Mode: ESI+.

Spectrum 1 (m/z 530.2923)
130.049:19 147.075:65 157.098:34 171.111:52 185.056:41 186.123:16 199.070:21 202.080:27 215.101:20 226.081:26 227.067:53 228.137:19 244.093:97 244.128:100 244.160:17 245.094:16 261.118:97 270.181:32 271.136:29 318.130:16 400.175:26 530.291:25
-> Ion C22H40N7O8+, likely [M+H]+ of C22H39N7O8; structure open. Likely class: Polypeptides. (p = 0.90). tR 68 s.
Peak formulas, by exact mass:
  m/z 530.291 C22H40N7O8+ (precursor)
  m/z 318.130 C12H20N3O7+
  m/z 271.136 C6H19N6O6+
  m/z 270.181 C13H24N3O3+
  m/z 157.098 C7H13N2O2+
  m/z 130.049 C5H8NO3+
Candidates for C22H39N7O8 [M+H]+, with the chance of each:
  CCC(C)C(N)C(=O)NCC(=O)NC(C(=O)NC(CC(N)=O)C(=O)NC(CCC(N)=O)C(=O)O)C(C)C, p=0.13
  CC(C)CC(N)C(=O)NCC(=O)NC(C(=O)NC(CC(N)=O)C(=O)NC(CCC(N)=O)C(=O)O)C(C)C (in silico), p=0.03
  other, p=0.84

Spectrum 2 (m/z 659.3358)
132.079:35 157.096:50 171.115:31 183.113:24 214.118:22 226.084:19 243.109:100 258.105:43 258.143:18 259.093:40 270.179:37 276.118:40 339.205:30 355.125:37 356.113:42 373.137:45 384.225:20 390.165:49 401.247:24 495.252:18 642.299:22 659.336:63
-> Ion C27H47N8O11+, likely [M+H]+ of C27H46N8O11; structure open. Likely class: Polypeptides. (p = 0.93). tR 95 s.
Peak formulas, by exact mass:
  m/z 659.336 C27H47N8O11+ (precursor)
  m/z 373.137 C14H21N4O8+
  m/z 270.179 C8H24N5O5+
  m/z 258.105 C5H16N5O7+
  m/z 214.118 C9H16N3O3+
  m/z 183.113 C9H15N2O2+
  m/z 157.096 C7H13N2O2+

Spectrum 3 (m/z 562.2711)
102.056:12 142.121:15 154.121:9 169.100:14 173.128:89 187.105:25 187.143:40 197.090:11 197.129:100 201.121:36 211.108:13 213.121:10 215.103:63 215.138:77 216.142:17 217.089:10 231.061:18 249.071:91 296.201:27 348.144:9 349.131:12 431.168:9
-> Ion C23H40N5O11+, likely [M+H]+ of C23H39N5O11; structure open. (p = 0.96). tR 115 s.
Peak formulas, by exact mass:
  m/z 431.168 C18H27N2O10+
  m/z 296.201 C20H26NO+
  m/z 231.061 C8H11N2O6+
  m/z 215.103 C9H15N2O4+
  m/z 213.121 C5H17N4O5+
  m/z 211.108 C10H15N2O3+
  m/z 197.129 C10H17N2O2+
  m/z 173.128 C8H17N2O2+

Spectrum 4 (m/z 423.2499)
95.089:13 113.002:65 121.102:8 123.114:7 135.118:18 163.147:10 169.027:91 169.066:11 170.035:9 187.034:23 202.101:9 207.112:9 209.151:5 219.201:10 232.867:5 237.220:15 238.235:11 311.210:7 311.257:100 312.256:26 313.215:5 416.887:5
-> Ion C20H40O7P+, likely [M+H]+ of C20H39O7P; structure open. Likely class: Glycerophospholipids. (p = 0.91). tR 363 s.
Peak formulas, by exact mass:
  m/z 313.215 C14H34O5P+
  m/z 311.257 C19H35O3+
  m/z 237.220 C16H29O+
  m/z 169.066 C12H9O+
  m/z 169.027 C4H10O5P+
  m/z 163.147 C12H19+
  m/z 135.118 C10H15+
  m/z 121.102 C9H13+
Candidates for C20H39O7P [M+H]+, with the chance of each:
  CCCCCCC=CCCCCCCCC(=O)OCC(O)COP(=O)(O)OC (in silico), p=0.18
  other, p=0.82

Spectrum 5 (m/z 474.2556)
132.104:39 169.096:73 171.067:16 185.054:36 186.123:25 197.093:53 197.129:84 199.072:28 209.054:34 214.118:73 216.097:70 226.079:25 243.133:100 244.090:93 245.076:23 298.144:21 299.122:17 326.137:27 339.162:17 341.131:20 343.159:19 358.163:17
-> Ion C20H36N5O8+, likely [M+H]+ of C20H35N5O8; structure open. (p = 0.95). tR 123 s.
Peak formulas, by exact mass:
  m/z 358.163 C15H24N3O7+
  m/z 343.159 C14H23N4O6+
  m/z 298.144 C18H20NO3+
  m/z 245.076 C9H13N2O6+
  m/z 243.133 C11H19N2O4+
  m/z 216.097 C8H14N3O4+
  m/z 214.118 C9H16N3O3+
  m/z 199.072 C8H11N2O4+
  m/z 197.129 C10H17N2O2+
  m/z 197.093 C9H13N2O3+
  m/z 186.123 C8H16N3O2+
  m/z 171.067 C9H7N4+
Candidates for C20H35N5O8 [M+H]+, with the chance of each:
  CC(C)CC(NC(=O)C(CCC(=O)O)NC(=O)C(CC(N)=O)NC(=O)C(N)C(C)C)C(=O)O (in silico), p=0.11
  CCC(C)C(NC(=O)C(CCC(=O)O)NC(=O)C(CC(N)=O)NC(=O)C(N)C(C)C)C(=O)O (in silico), p=0.04
  other, p=0.85

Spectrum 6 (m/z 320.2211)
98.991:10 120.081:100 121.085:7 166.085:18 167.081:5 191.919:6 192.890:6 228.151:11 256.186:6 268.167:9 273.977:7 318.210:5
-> Ion C19H30NO3+, likely [M+H]+ of C19H29NO3; structure open. (p = 0.98). tR 355 s.
Peak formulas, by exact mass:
  m/z 166.085 C9H12NO2+
  m/z 120.081 C8H10N+
Candidates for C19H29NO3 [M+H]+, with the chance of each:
  Phe-C10:0, CCCCCCCCCC(=O)NC(Cc1ccccc1)C(=O)O, p=0.30
  2-(3,7-dimethyloctanoylamino)-3-phenylpropanoic acid, CC(C)CCCC(C)CC(=O)NC(Cc1ccccc1)C(=O)O, p=0.07
  other, p=0.63

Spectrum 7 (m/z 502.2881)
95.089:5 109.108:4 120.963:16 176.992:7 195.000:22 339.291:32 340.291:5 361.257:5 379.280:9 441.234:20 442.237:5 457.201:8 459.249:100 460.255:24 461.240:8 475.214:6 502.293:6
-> Level 3: C23H46NO7P | [M+Na]+ | LPE 18:1 or isomer. tR 367 s.
Peak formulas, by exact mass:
  m/z 502.293 C23H46NNaO7P+ (precursor)
  m/z 459.249 C21H41NaO7P+ (loss of C2H5N)
  m/z 379.280 C21H40NaO4+
  m/z 339.291 C21H39O3+
  m/z 176.992 C3H7NaO5P+

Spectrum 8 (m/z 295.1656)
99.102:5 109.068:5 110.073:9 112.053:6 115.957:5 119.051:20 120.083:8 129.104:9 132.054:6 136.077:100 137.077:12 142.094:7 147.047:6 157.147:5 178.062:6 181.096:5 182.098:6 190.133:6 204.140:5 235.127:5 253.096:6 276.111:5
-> Ion C15H23N2O4+, likely [M+H]+ of C15H22N2O4; structure open. (p = 0.95). tR 117 s.
Peak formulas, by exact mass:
  m/z 182.098 C13H12N+
  m/z 181.096 C9H13N2O2+
  m/z 136.077 C8H10NO+

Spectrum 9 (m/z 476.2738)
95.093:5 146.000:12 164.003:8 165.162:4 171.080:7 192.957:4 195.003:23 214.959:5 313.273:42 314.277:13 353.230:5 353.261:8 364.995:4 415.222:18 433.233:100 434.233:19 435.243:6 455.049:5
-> [M+Na]+ of C21H44NO7P. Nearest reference: LPE 16:0; the fit is partial. tR 358 s.
Peak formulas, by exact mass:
  m/z 433.233 C19H39NaO7P+ (loss of C2H5N)
  m/z 415.222 C19H37NaO6P+ (loss of C2H7NO)
  m/z 313.273 C19H37O3+
  m/z 195.003 C3H9NaO6P+
  m/z 146.000 C4H5NO3P+

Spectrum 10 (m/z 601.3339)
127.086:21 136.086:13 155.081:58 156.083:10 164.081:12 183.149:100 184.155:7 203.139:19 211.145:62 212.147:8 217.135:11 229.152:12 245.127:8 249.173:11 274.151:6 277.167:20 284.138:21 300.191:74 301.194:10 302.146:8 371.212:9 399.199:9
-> Ion C30H45N6O7+, likely [M+H]+ of C30H44N6O7; structure open. (p = 0.97). tR 205 s.
Peak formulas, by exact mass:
  m/z 302.146 C11H20N5O5+
  m/z 300.191 C14H26N3O4+
  m/z 274.151 C10H20N5O4+
  m/z 217.135 C13H17N2O+
  m/z 211.145 C11H19N2O2+
  m/z 203.139 C9H19N2O3+
  m/z 183.149 C10H19N2O+
  m/z 164.081 C8H10N3O+
  m/z 155.081 C7H11N2O2+
  m/z 136.086 C7H10N3+
  m/z 127.086 C6H11N2O+

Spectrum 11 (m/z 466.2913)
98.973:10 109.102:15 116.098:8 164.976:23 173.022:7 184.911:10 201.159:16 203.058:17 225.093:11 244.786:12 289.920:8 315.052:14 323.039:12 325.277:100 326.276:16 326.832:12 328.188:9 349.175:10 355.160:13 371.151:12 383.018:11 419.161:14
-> lysophosphatidylethanolamine; LPE 17:1; C22H44NO7P; [M+H]+. The chain is known only by its carbons and double bonds. tR 351 s.
Peak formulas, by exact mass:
  m/z 349.175 C16H30O6P+
  m/z 328.188 C13H31NO6P+
  m/z 225.093 C15H13O2+
  m/z 173.022 C3H10O6P+
  m/z 109.102 C8H13+

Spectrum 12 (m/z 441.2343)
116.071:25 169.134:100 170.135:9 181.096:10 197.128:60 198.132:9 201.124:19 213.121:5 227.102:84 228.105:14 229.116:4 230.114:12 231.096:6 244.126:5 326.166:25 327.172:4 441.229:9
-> Ion C20H33N4O7+, likely [M+H]+ of C20H32N4O7; structure open. (p = 0.95). tR 64 s.
Peak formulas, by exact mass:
  m/z 231.096 C9H15N2O5+
  m/z 230.114 C9H16N3O4+
  m/z 229.116 C5H17N4O6+
  m/z 227.102 C10H15N2O4+
  m/z 213.121 C5H17N4O5+
  m/z 201.124 C9H17N2O3+
  m/z 197.128 C10H17N2O2+
  m/z 181.096 C9H13N2O2+
  m/z 169.134 C9H17N2O+
  m/z 116.071 C5H10NO2+
Candidates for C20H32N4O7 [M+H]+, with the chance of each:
  CC(C)C(NC(=O)C1CCCN1)C(=O)NC(CCC(=O)O)C(=O)N1CCCC1C(=O)O (in silico), p=0.22
  other, p=0.78

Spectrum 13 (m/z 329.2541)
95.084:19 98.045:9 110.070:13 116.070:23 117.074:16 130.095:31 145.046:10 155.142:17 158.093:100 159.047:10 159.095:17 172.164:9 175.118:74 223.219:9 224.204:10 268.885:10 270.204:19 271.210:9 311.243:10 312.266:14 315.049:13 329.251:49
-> Ion C16H33N4O3+, likely [M+H]+ of C16H32N4O3; structure open. (p = 0.93). tR 253 s.
Peak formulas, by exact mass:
  m/z 311.243 C16H31N4O2+ (loss of H2O)
  m/z 175.118 C6H15N4O2+
  m/z 158.093 C6H12N3O2+
  m/z 155.142 C10H19O+
  m/z 116.070 C5H10NO2+
  m/z 110.070 C5H8N3+
  m/z 95.084 C7H11+
Candidates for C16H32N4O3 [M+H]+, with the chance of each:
  C10:0 N-Acyl Arginine, CCCCCCCCCC(=O)NC(CCCNC(=N)N)C(=O)O (in silico), p=0.11
  other, p=0.89

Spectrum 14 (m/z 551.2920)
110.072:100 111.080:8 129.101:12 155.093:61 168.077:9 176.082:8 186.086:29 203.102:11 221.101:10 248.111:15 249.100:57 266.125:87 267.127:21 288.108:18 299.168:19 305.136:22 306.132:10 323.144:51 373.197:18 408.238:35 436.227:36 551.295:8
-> Ion C24H39N8O7+, likely [M+H]+ of C24H38N8O7; structure open. (p = 0.95). tR 90 s.
Peak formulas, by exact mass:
  m/z 551.295 C24H39N8O7+ (precursor)
  m/z 299.168 C8H23N6O6+
  m/z 176.082 C9H10N3O+
  m/z 168.077 C7H10N3O2+
  m/z 155.093 C6H11N4O+
  m/z 111.080 C7H11O+
  m/z 110.072 C5H8N3+
Candidates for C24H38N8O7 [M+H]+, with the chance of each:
  CCC(C)C(NC(=O)CNC(=O)C(CCC(N)=O)NC(=O)C(N)Cc1cnc[nH]1)C(=O)N1CCCC1C(=O)O (in silico), p=0.07
  CC(C)CC(NC(=O)CNC(=O)C(CCC(N)=O)NC(=O)C(N)Cc1cnc[nH]1)C(=O)N1CCCC1C(=O)O (in silico), p=0.05
  other, p=0.88

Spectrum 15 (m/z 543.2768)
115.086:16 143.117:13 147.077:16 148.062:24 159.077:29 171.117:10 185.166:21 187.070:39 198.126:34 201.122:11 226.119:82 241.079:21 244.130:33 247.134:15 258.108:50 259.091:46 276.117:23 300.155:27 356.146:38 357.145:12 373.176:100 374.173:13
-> Ion C23H39N6O9+, likely [M+H]+ of C23H38N6O9; structure open. (p = 0.93). tR 123 s.
Peak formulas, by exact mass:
  m/z 373.176 C20H25N2O5+
  m/z 356.146 C15H22N3O7+
  m/z 300.155 C13H22N3O5+
  m/z 276.117 C5H18N5O8+
  m/z 258.108 C10H16N3O5+
  m/z 247.134 C15H19O3+
  m/z 244.130 C10H18N3O4+
  m/z 226.119 C10H16N3O3+
  m/z 185.166 C10H21N2O+
  m/z 171.117 C13H15+
  m/z 159.077 C6H11N2O3+
  m/z 147.077 C5H11N2O3+
  m/z 115.086 C5H11N2O+

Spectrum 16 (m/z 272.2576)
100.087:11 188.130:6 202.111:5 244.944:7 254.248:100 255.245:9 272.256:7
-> The ion is C16H34NO2+. (p = 0.96). tR 303 s.
Peak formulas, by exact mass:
  m/z 272.256 C16H34NO2+ (precursor)
  m/z 254.248 C16H32NO+ (loss of H2O)
Candidates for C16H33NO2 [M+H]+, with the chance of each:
  3-dehydrohexadecasphinganine, CCCCCCCCCCCCCC(=O)C(N)CO, p=0.19
  other, p=0.81

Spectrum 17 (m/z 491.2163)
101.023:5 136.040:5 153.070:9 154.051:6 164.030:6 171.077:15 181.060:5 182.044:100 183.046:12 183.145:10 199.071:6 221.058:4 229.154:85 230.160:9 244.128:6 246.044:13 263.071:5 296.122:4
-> Ion C20H35N4O8S+, likely [M+H]+ of C20H34N4O8S; structure open. (p = 0.96). tR 84 s.
Peak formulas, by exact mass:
  m/z 246.044 C9H12NO5S+
  m/z 244.128 C10H18N3O4+
  m/z 229.154 C11H21N2O3+
  m/z 199.071 C8H11N2O4+
  m/z 182.044 C8H8NO4+
  m/z 181.060 C8H9N2O3+
  m/z 171.077 C7H11N2O3+
  m/z 164.030 C3H6N3O5+
  m/z 154.051 C7H8NO3+
  m/z 136.040 C7H6NO2+
  m/z 101.023 C4H5O3+

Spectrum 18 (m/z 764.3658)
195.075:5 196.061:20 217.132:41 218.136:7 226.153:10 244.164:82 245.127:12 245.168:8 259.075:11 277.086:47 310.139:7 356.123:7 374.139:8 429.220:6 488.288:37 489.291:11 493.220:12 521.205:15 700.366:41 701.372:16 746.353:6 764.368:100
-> Ion C35H54N7O10S+, likely [M+H]+ of C35H53N7O10S; structure open. (p = 0.95). tR 143 s.
Peak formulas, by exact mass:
  m/z 764.368 C35H54N7O10S+ (precursor)
  m/z 746.353 C35H52N7O9S+ (loss of H2O)

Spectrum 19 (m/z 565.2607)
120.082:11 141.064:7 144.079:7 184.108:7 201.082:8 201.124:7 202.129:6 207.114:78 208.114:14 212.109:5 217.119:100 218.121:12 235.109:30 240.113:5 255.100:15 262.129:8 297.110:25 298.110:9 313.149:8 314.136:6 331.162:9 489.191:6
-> Ion C25H37N6O9+, likely [M+H]+ of C25H36N6O9; structure open. (p = 0.94). tR 143 s.
Peak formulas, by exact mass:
  m/z 331.162 C13H23N4O6+
  m/z 240.113 C14H14N3O+
  m/z 235.109 C12H15N2O3+
  m/z 212.109 C14H14NO+
  m/z 207.114 C11H15N2O2+
  m/z 202.129 C7H16N5O2+
  m/z 201.124 C9H17N2O3+
  m/z 184.108 C8H14N3O2+
  m/z 120.082 C8H10N+
Candidates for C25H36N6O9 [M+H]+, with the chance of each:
  CC(O)C(NC(=O)C1CCCN1C(=O)C(CC(N)=O)NC(=O)C(Cc1ccccc1)NC(=O)C(N)CO)C(=O)O (in silico), p=0.20
  other, p=0.80

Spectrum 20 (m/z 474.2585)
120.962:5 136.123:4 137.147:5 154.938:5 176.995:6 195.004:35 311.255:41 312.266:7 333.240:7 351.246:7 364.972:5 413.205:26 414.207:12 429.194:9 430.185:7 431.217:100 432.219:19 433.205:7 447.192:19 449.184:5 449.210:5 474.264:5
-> Ion C21H42NNaO7P+, likely [M+Na]+ of C21H42NO7P; structure open. Likely class: Glycerophospholipids. (p = 0.93). tR 336 s.
Peak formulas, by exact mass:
  m/z 474.264 C21H42NNaO7P+ (precursor)
  m/z 431.217 C19H37NaO7P+ (loss of C2H5N)
  m/z 413.205 C19H35NaO6P+ (loss of C2H7NO)
  m/z 333.240 C19H34NaO3+
  m/z 311.255 C17H36NaO3+
  m/z 154.938 CO7P+

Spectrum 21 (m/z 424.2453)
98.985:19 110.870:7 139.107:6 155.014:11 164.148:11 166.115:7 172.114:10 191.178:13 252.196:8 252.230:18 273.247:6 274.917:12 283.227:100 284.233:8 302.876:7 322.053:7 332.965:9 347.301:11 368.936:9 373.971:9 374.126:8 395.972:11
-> Fragments are those of a lysophosphatidylethanolamine. Mass fits LPE 14:1, C19H38NO7P, as [M+H]+. tR 308 s.
Peak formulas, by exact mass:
  m/z 283.227 C17H31O3+
  m/z 252.196 C15H26NO2+
  m/z 98.985 H4O4P+

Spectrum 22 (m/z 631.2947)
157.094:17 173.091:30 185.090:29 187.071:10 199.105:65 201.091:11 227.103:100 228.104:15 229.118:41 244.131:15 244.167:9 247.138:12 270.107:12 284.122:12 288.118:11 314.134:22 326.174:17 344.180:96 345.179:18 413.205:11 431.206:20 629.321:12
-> Ion C26H43N6O12+, likely [M+H]+ of C26H42N6O12; structure open. Likely class: Polypeptides. (p = 0.93). tR 101 s.
Peak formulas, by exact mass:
  m/z 314.134 C13H20N3O6+
  m/z 288.118 C11H18N3O6+
  m/z 284.122 C7H18N5O7+
  m/z 201.091 C13H13O2+
  m/z 199.105 C4H15N4O5+
  m/z 187.071 C7H11N2O4+

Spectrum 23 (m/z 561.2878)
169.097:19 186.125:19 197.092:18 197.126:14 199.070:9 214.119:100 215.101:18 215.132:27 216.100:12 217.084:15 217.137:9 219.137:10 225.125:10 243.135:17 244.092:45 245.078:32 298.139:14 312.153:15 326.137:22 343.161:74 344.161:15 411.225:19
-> Ion C23H41N6O10+, likely [M+H]+ of C23H40N6O10; structure open. Likely class: Carboxylic acids and derivatives. (p = 0.97). tR 65 s.
Peak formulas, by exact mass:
  m/z 326.137 C14H20N3O6+
  m/z 312.153 C9H22N5O7+
  m/z 298.139 C13H20N3O5+
  m/z 244.092 C9H14N3O5+
  m/z 225.125 C11H17N2O3+
  m/z 214.119 C9H16N3O3+
  m/z 197.126 C5H17N4O4+
  m/z 197.092 C9H13N2O3+
  m/z 169.097 C8H13N2O2+
Candidates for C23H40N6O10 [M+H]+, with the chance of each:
  CCC(C)C(NC(=O)C(CCC(=O)O)NC(=O)C(CC(N)=O)NC(=O)C(N)C(C)C)C(=O)NC(CO)C(=O)O (in silico), p=0.15
  other, p=0.85

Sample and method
Sample origin: Vibrio mediterranei and Vibrio coralliilyticus
Acquired on: maXis
This injection: method: C18 reversed phase, ESI positive, maXis Q-TOF; setting: 20 °C; treatment: coculture; material: bacterial culture
Dataset: Metabolomes from O. patagonica - V. mediterranei - V. coralliilyticus co-cultures
Tags: Coral, vibrio, Coral bleaching
Repository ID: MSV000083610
